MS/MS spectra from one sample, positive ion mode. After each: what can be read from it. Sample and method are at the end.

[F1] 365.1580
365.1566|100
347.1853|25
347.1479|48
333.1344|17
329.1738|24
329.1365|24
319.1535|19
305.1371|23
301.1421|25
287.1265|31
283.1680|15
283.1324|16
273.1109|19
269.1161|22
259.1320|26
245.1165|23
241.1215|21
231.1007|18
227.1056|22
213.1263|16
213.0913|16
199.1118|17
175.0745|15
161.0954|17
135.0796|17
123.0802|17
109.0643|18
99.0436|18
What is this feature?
Ion formula C19H25O7+; adduct and structure open. RT = 339 s.
Annotated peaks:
  99.0436: C5H7O2+
  109.0643: C7H9O+
  123.0802: C8H11O+
  135.0796: C9H11O+
  161.0954: C11H13O+
  175.0745: C11H11O2+
  199.1118: C14H15O+
  213.1263: C15H17O+
  227.1056: C15H15O2+
  231.1007: C14H15O3+
  241.1215: C16H17O2+
  245.1165: C15H17O3+
  259.1320: C16H19O3+
  269.1161: C17H17O3+
  273.1109: C16H17O4+
  283.1324: C18H19O3+
  287.1265: C17H19O4+
  301.1421: C18H21O4+
  305.1371: C17H21O5+
  319.1535: C18H23O5+
  329.1365: C19H21O5+
  347.1479: C19H23O6+
  365.1566: precursor

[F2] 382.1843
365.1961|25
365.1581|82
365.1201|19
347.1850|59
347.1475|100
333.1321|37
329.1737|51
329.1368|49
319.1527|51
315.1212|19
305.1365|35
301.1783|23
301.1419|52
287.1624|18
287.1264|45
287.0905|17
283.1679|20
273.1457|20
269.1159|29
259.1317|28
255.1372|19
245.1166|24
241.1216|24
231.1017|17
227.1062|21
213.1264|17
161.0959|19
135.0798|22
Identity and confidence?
Ion C19H28NO7+, likely [M+NH4]+ of C19H24O7; structure open. RT = 357 s.
Annotated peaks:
  135.0798: C9H11O+
  161.0959: C11H13O+
  213.1264: C15H17O+
  241.1216: C16H17O2+
  245.1166: C15H17O3+
  255.1372: C17H19O2+
  259.1317: C16H19O3+
  269.1159: C17H17O3+
  287.0905: C16H15O5+
  287.1264: C17H19O4+
  287.1624: C18H23O3+
  301.1419: C18H21O4+
  305.1365: C17H21O5+
  315.1212: C18H19O5+
  319.1527: C18H23O5+
  329.1368: C19H21O5+
  333.1321: C18H21O6+
  347.1475: C19H23O6+
  365.1581: C19H25O7+

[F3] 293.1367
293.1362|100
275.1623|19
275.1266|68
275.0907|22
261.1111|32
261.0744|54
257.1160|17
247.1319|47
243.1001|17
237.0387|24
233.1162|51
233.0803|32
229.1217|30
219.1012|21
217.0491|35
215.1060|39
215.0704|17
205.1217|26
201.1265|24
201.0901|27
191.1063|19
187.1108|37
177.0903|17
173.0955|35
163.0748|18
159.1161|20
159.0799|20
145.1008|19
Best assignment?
Ion formula C16H21O5+; adduct and structure open. RT = 354 s.
Annotated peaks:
  145.1008: C11H13+
  159.0799: C11H11O+
  159.1161: C12H15+
  163.0748: C10H11O2+
  173.0955: C12H13O+
  177.0903: C11H13O2+
  187.1108: C13H15O+
  191.1063: C12H15O2+
  201.0901: C13H13O2+
  201.1265: C14H17O+
  205.1217: C13H17O2+
  215.1060: C14H15O2+
  219.1012: C13H15O3+
  229.1217: C15H17O2+
  233.0803: C13H13O4+
  233.1162: C14H17O3+
  243.1001: C15H15O3+
  247.1319: C15H19O3+
  257.1160: C16H17O3+
  261.1111: C15H17O4+
  275.1266: C16H19O4+
  293.1362: precursor

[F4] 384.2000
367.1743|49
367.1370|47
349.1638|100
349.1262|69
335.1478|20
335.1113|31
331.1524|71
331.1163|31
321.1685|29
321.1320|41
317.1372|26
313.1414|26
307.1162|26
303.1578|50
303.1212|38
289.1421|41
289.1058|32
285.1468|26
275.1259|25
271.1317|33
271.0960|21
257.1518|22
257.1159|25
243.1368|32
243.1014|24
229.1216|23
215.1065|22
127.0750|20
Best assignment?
Ion C19H30NO7+, likely [M+NH4]+ of C19H26O7; structure open. RT = 331 s.
Annotated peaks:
  127.0750: C7H11O2+
  243.1368: C16H19O2+
  257.1159: C16H17O3+
  257.1518: C17H21O2+
  271.0960: C16H15O4+
  271.1317: C17H19O3+
  275.1259: C16H19O4+
  285.1468: C18H21O3+
  289.1058: C16H17O5+
  289.1421: C17H21O4+
  303.1212: C17H19O5+
  303.1578: C18H23O4+
  307.1162: C16H19O6+
  313.1414: C19H21O4+
  317.1372: C18H21O5+
  321.1320: C17H21O6+
  321.1685: C18H25O5+
  331.1524: C19H23O5+
  335.1478: C18H23O6+
  349.1638: C19H25O6+
  367.1743: C19H27O7+

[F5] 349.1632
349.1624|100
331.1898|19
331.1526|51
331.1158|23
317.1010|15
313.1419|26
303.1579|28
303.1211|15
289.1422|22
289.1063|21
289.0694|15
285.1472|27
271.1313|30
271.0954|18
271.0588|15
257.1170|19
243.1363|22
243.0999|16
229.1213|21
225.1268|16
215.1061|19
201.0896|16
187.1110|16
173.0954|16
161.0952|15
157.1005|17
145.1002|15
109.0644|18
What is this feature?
Ion formula C19H25O6+; adduct and structure open. RT = 339 s.
Annotated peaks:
  109.0644: C7H9O+
  145.1002: C11H13+
  157.1005: C12H13+
  161.0952: C11H13O+
  173.0954: C12H13O+
  187.1110: C13H15O+
  201.0896: C13H13O2+
  215.1061: C14H15O2+
  225.1268: C16H17O+
  229.1213: C15H17O2+
  243.0999: C15H15O3+
  243.1363: C16H19O2+
  257.1170: C16H17O3+
  271.0954: C16H15O4+
  271.1313: C17H19O3+
  285.1472: C18H21O3+
  289.1063: C16H17O5+
  289.1422: C17H21O4+
  303.1211: C17H19O5+
  303.1579: C18H23O4+
  313.1419: C19H21O4+
  331.1526: C19H23O5+
  349.1624: precursor

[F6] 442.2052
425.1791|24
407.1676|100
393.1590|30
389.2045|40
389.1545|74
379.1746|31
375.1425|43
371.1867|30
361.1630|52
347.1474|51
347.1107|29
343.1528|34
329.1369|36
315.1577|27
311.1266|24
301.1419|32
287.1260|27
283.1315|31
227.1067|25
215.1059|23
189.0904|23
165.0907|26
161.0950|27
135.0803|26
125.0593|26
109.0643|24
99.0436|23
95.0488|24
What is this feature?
Ion C21H32NO9+, likely [M+NH4]+ of C21H28O9; structure open. RT = 342 s.
Annotated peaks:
  95.0488: C6H7O+
  99.0436: C5H7O2+
  109.0643: C7H9O+
  125.0593: C7H9O2+
  135.0803: C9H11O+
  161.0950: C11H13O+
  165.0907: C10H13O2+
  189.0904: C12H13O2+
  215.1059: C14H15O2+
  227.1067: C15H15O2+
  283.1315: C18H19O3+
  301.1419: C18H21O4+
  311.1266: C19H19O4+
  315.1577: C19H23O4+
  329.1369: C19H21O5+
  343.1528: C20H23O5+
  347.1107: C18H19O7+
  347.1474: C19H23O6+
  361.1630: C20H25O6+
  375.1425: C20H23O7+
  379.1746: C20H27O7+
  407.1676: C21H27O8+
  425.1791: C21H29O9+

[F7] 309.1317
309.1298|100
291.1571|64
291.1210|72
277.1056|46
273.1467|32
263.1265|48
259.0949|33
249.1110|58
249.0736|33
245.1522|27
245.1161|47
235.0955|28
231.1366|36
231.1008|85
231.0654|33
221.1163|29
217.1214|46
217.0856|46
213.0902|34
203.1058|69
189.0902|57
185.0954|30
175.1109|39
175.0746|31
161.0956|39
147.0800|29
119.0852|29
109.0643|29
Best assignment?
Unassigned. RT = 337 s

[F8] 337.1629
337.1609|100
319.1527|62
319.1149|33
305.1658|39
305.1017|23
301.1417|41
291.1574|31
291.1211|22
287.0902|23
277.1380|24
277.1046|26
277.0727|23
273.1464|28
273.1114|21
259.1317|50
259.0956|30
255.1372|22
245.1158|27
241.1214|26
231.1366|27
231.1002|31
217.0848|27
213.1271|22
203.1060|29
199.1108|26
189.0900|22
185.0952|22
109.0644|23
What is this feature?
Not annotated. RT = 330 s

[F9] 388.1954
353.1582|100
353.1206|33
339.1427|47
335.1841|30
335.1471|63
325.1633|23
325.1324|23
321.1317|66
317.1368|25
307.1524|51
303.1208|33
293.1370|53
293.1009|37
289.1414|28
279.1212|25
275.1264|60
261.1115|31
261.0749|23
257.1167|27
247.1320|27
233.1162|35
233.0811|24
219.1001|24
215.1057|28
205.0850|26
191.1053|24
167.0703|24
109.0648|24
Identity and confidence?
Ion C18H30NO8+, likely [M+NH4]+ of C18H26O8; structure open. RT = 346 s.
Annotated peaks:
  109.0648: C7H9O+
  167.0703: C9H11O3+
  191.1053: C12H15O2+
  205.0850: C12H13O3+
  247.1320: C15H19O3+
  257.1167: C16H17O3+
  261.1115: C15H17O4+
  275.1264: C16H19O4+
  279.1212: C15H19O5+
  289.1414: C17H21O4+
  293.1009: C15H17O6+
  293.1370: C16H21O5+
  303.1208: C17H19O5+
  307.1524: C17H23O5+
  317.1368: C18H21O5+
  321.1317: C17H21O6+
  325.1633: C17H25O6+
  335.1471: C18H23O6+
  339.1427: C17H23O7+
  353.1582: C18H25O7+

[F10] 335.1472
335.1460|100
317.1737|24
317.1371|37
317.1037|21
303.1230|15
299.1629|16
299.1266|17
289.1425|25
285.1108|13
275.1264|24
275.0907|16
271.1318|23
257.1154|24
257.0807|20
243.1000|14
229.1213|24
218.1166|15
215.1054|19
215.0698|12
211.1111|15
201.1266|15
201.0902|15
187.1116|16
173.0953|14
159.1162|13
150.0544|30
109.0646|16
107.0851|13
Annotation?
Ion formula C18H23O6+; adduct and structure open. RT = 340 s.
Annotated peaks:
  107.0851: C8H11+
  109.0646: C7H9O+
  159.1162: C12H15+
  173.0953: C12H13O+
  187.1116: C13H15O+
  201.0902: C13H13O2+
  201.1266: C14H17O+
  211.1111: C15H15O+
  215.0698: C13H11O3+
  215.1054: C14H15O2+
  229.1213: C15H17O2+
  243.1000: C15H15O3+
  257.0807: C15H13O4+
  257.1154: C16H17O3+
  271.1318: C17H19O3+
  275.0907: C15H15O5+
  275.1264: C16H19O4+
  285.1108: C17H17O4+
  289.1425: C17H21O4+
  299.1266: C18H19O4+
  317.1371: C18H21O5+
  335.1460: precursor

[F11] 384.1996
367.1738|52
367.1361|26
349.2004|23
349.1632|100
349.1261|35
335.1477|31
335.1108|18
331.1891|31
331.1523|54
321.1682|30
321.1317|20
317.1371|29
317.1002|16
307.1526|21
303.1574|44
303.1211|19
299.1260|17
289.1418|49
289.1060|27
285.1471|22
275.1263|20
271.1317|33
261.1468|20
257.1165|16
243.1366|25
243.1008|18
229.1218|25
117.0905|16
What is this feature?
Ion C19H30NO7+, likely [M+NH4]+ of C19H26O7; structure open. RT = 362 s.
Annotated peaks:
  117.0905: C6H13O2+
  243.1366: C16H19O2+
  257.1165: C16H17O3+
  261.1468: C16H21O3+
  271.1317: C17H19O3+
  275.1263: C16H19O4+
  285.1471: C18H21O3+
  289.1060: C16H17O5+
  289.1418: C17H21O4+
  299.1260: C18H19O4+
  303.1211: C17H19O5+
  303.1574: C18H23O4+
  307.1526: C17H23O5+
  317.1371: C18H21O5+
  321.1317: C17H21O6+
  321.1682: C18H25O5+
  331.1523: C19H23O5+
  335.1477: C18H23O6+
  349.1632: C19H25O6+
  367.1738: C19H27O7+

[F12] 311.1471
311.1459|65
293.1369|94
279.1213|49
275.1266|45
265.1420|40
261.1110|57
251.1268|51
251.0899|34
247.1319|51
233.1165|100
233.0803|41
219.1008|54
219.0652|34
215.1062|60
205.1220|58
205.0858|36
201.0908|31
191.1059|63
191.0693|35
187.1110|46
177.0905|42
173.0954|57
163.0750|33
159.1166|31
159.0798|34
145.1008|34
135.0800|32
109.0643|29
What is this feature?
Ion formula C16H23O6+; adduct and structure open. RT = 331 s.
Annotated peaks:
  109.0643: C7H9O+
  135.0800: C9H11O+
  145.1008: C11H13+
  159.0798: C11H11O+
  159.1166: C12H15+
  163.0750: C10H11O2+
  173.0954: C12H13O+
  177.0905: C11H13O2+
  187.1110: C13H15O+
  191.0693: C11H11O3+
  191.1059: C12H15O2+
  201.0908: C13H13O2+
  205.0858: C12H13O3+
  205.1220: C13H17O2+
  215.1062: C14H15O2+
  219.1008: C13H15O3+
  233.0803: C13H13O4+
  233.1165: C14H17O3+
  247.1319: C15H19O3+
  251.0899: C13H15O5+
  251.1268: C14H19O4+
  261.1110: C15H17O4+
  265.1420: C15H21O4+
  275.1266: C16H19O4+
  279.1213: C15H19O5+
  293.1369: C16H21O5+
  311.1459: precursor

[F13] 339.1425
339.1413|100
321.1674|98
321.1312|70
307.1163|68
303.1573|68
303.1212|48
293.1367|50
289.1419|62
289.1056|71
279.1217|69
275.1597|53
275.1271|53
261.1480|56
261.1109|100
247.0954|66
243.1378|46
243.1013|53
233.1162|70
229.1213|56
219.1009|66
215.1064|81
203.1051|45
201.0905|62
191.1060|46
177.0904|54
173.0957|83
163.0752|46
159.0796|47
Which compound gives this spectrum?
Ion formula C17H23O7+; adduct and structure open. RT = 363 s.
Annotated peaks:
  159.0796: C11H11O+
  163.0752: C10H11O2+
  173.0957: C12H13O+
  177.0904: C11H13O2+
  191.1060: C12H15O2+
  201.0905: C13H13O2+
  203.1051: C13H15O2+
  215.1064: C14H15O2+
  219.1009: C13H15O3+
  229.1213: C15H17O2+
  233.1162: C14H17O3+
  243.1013: C15H15O3+
  243.1378: C16H19O2+
  247.0954: C14H15O4+
  261.1109: C15H17O4+
  261.1480: C16H21O3+
  275.1271: C16H19O4+
  279.1217: C15H19O5+
  289.1056: C16H17O5+
  293.1367: C16H21O5+
  303.1212: C17H19O5+
  307.1163: C16H19O6+
  321.1312: C17H21O6+
  339.1413: precursor

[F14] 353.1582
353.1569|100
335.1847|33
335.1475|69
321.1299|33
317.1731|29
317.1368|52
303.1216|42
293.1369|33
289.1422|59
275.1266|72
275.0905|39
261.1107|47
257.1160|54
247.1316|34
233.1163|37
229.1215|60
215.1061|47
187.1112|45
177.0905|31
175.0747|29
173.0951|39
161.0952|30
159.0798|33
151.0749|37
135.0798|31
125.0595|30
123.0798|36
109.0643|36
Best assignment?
Ion formula C18H25O7+; adduct and structure open. RT = 334 s.
Annotated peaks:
  109.0643: C7H9O+
  123.0798: C8H11O+
  125.0595: C7H9O2+
  135.0798: C9H11O+
  151.0749: C9H11O2+
  159.0798: C11H11O+
  161.0952: C11H13O+
  173.0951: C12H13O+
  175.0747: C11H11O2+
  177.0905: C11H13O2+
  187.1112: C13H15O+
  215.1061: C14H15O2+
  229.1215: C15H17O2+
  233.1163: C14H17O3+
  247.1316: C15H19O3+
  257.1160: C16H17O3+
  261.1107: C15H17O4+
  275.0905: C15H15O5+
  275.1266: C16H19O4+
  289.1422: C17H21O4+
  293.1369: C16H21O5+
  303.1216: C17H19O5+
  317.1368: C18H21O5+
  335.1475: C18H23O6+
  353.1569: precursor

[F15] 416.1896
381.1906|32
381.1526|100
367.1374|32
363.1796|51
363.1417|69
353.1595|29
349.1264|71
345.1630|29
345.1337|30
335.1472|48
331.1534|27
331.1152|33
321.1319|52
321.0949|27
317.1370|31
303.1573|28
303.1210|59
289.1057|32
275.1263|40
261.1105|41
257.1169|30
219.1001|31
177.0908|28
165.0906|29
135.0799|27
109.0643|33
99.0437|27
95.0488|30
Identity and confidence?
Ion C19H30NO9+, likely [M+NH4]+ of C19H26O9; structure open. RT = 329 s.
Annotated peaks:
  95.0488: C6H7O+
  99.0437: C5H7O2+
  109.0643: C7H9O+
  135.0799: C9H11O+
  165.0906: C10H13O2+
  177.0908: C11H13O2+
  219.1001: C13H15O3+
  257.1169: C16H17O3+
  275.1263: C16H19O4+
  289.1057: C16H17O5+
  303.1210: C17H19O5+
  303.1573: C18H23O4+
  317.1370: C18H21O5+
  321.0949: C16H17O7+
  321.1319: C17H21O6+
  331.1152: C18H19O6+
  335.1472: C18H23O6+
  349.1264: C18H21O7+
  363.1417: C19H23O7+
  367.1374: C18H23O8+
  381.1526: C19H25O8+

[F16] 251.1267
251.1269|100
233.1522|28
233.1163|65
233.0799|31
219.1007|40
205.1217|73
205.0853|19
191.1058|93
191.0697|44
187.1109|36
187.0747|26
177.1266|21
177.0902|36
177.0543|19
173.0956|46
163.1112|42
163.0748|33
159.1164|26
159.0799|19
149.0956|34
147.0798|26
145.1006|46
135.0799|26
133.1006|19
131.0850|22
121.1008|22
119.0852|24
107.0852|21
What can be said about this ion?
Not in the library, but it fragments like Terrecyclic Acid (C=C1C(=O)CC2C3CCC(C(=O)O)C12CC3(C)C) offset by +1.9793 = +O -CH2. So [M+H]+ of C14H18O4. Treat the relationship as a lead only. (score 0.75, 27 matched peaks) Co-elutes with F12, which gives this ion as a fragment: possibly formed in the source. RT = 332 s.
Annotated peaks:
  107.0852: C8H11+
  119.0852: C9H11+
  121.1008: C9H13+
  131.0850: C10H11+
  133.1006: C10H13+
  135.0799: C9H11O+
  145.1006: C11H13+
  147.0798: C10H11O+
  149.0956: C10H13O+
  159.0799: C11H11O+
  159.1164: C12H15+
  163.0748: C10H11O2+
  163.1112: C11H15O+
  173.0956: C12H13O+
  177.0543: C10H9O3+
  177.0902: C11H13O2+
  177.1266: C12H17O+
  187.1109: C13H15O+
  191.1058: C12H15O2+
  205.1217: C13H17O2+
  233.1163: C14H17O3+
  251.1269: precursor

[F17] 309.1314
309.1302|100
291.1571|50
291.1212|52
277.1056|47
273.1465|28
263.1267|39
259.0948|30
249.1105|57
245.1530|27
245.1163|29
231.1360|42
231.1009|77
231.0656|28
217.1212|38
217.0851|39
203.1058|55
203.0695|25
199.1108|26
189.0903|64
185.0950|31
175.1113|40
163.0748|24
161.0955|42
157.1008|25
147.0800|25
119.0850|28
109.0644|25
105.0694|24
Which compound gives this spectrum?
Ion formula C16H21O6+; adduct and structure open. RT = 352 s.
Annotated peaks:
  105.0694: C8H9+
  109.0644: C7H9O+
  119.0850: C9H11+
  147.0800: C10H11O+
  157.1008: C12H13+
  161.0955: C11H13O+
  163.0748: C10H11O2+
  175.1113: C12H15O+
  185.0950: C13H13O+
  189.0903: C12H13O2+
  199.1108: C14H15O+
  203.0695: C12H11O3+
  203.1058: C13H15O2+
  217.0851: C13H13O3+
  217.1212: C14H17O2+
  231.1009: C14H15O3+
  245.1163: C15H17O3+
  249.1105: C14H17O4+
  259.0948: C15H15O4+
  263.1267: C15H19O4+
  277.1056: C15H17O5+
  291.1212: C16H19O5+
  309.1302: precursor

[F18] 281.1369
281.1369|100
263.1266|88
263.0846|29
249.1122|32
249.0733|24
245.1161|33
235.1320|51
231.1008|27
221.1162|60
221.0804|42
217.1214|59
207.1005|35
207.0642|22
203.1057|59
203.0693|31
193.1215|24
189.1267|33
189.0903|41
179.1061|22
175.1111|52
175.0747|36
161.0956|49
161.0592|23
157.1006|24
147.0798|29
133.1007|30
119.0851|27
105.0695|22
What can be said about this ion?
Ion formula C15H21O5+; adduct and structure open. RT = 331 s.
Annotated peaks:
  105.0695: C8H9+
  119.0851: C9H11+
  133.1007: C10H13+
  147.0798: C10H11O+
  157.1006: C12H13+
  161.0592: C10H9O2+
  161.0956: C11H13O+
  175.0747: C11H11O2+
  175.1111: C12H15O+
  179.1061: C11H15O2+
  189.0903: C12H13O2+
  189.1267: C13H17O+
  193.1215: C12H17O2+
  203.0693: C12H11O3+
  203.1057: C13H15O2+
  207.0642: C11H11O4+
  207.1005: C12H15O3+
  217.1214: C14H17O2+
  221.0804: C12H13O4+
  221.1162: C13H17O3+
  231.1008: C14H15O3+
  235.1320: C14H19O3+
  245.1161: C15H17O3+
  263.1266: C15H19O4+
  281.1369: precursor

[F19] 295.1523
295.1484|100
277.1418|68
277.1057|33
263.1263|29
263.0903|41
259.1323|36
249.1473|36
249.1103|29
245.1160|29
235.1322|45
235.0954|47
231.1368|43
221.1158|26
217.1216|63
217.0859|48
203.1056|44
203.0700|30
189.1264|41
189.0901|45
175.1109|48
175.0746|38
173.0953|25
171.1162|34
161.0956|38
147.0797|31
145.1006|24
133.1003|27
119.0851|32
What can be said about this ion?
No annotation. RT = 351 s

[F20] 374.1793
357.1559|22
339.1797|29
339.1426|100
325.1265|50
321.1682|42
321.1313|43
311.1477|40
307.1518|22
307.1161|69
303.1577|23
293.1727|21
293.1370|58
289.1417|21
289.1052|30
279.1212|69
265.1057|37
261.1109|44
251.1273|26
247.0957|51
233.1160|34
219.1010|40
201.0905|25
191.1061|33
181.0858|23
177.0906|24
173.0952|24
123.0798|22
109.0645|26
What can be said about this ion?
Ion C17H28NO8+, likely [M+NH4]+ of C17H24O8; structure open. RT = 357 s.
Annotated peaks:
  109.0645: C7H9O+
  123.0798: C8H11O+
  173.0952: C12H13O+
  177.0906: C11H13O2+
  181.0858: C10H13O3+
  191.1061: C12H15O2+
  201.0905: C13H13O2+
  233.1160: C14H17O3+
  247.0957: C14H15O4+
  251.1273: C14H19O4+
  261.1109: C15H17O4+
  265.1057: C14H17O5+
  279.1212: C15H19O5+
  289.1052: C16H17O5+
  293.1370: C16H21O5+
  307.1161: C16H19O6+
  311.1477: C16H23O6+
  321.1313: C17H21O6+
  325.1265: C16H21O7+
  339.1426: C17H23O7+

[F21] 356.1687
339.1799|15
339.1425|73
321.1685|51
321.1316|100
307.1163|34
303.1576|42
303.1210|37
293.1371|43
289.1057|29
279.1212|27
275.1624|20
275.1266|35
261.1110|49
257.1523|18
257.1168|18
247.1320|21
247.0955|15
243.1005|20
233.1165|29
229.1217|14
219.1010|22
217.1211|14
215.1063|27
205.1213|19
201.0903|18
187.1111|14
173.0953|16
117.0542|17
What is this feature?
Ion C17H26NO7+, likely [M+NH4]+ of C17H22O7; structure open. RT = 329 s.
Annotated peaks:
  117.0542: C5H9O3+
  173.0953: C12H13O+
  187.1111: C13H15O+
  205.1213: C13H17O2+
  215.1063: C14H15O2+
  217.1211: C14H17O2+
  219.1010: C13H15O3+
  229.1217: C15H17O2+
  233.1165: C14H17O3+
  243.1005: C15H15O3+
  247.0955: C14H15O4+
  247.1320: C15H19O3+
  257.1168: C16H17O3+
  261.1110: C15H17O4+
  275.1266: C16H19O4+
  279.1212: C15H19O5+
  289.1057: C16H17O5+
  293.1371: C16H21O5+
  303.1210: C17H19O5+
  307.1163: C16H19O6+
  321.1316: C17H21O6+
  339.1425: C17H23O7+

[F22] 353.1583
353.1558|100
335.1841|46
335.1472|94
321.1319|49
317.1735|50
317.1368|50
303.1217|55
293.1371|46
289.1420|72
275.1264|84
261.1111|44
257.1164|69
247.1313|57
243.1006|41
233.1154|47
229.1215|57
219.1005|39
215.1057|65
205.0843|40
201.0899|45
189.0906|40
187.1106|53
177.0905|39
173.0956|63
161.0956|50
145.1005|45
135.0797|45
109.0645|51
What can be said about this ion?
Not annotated. RT = 353 s

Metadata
Source given for the study: environmental samples
Instrument: Q Exactive
Study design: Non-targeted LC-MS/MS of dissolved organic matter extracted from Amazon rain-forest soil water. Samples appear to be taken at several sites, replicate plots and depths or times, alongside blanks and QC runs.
Sample metadata: extract: solid phase extraction (PPL), methanol; material: soil dissolved organic matter; method: C18 reverse phase, positive mode, Q Exactive
Dataset: Soil DOM
Keywords: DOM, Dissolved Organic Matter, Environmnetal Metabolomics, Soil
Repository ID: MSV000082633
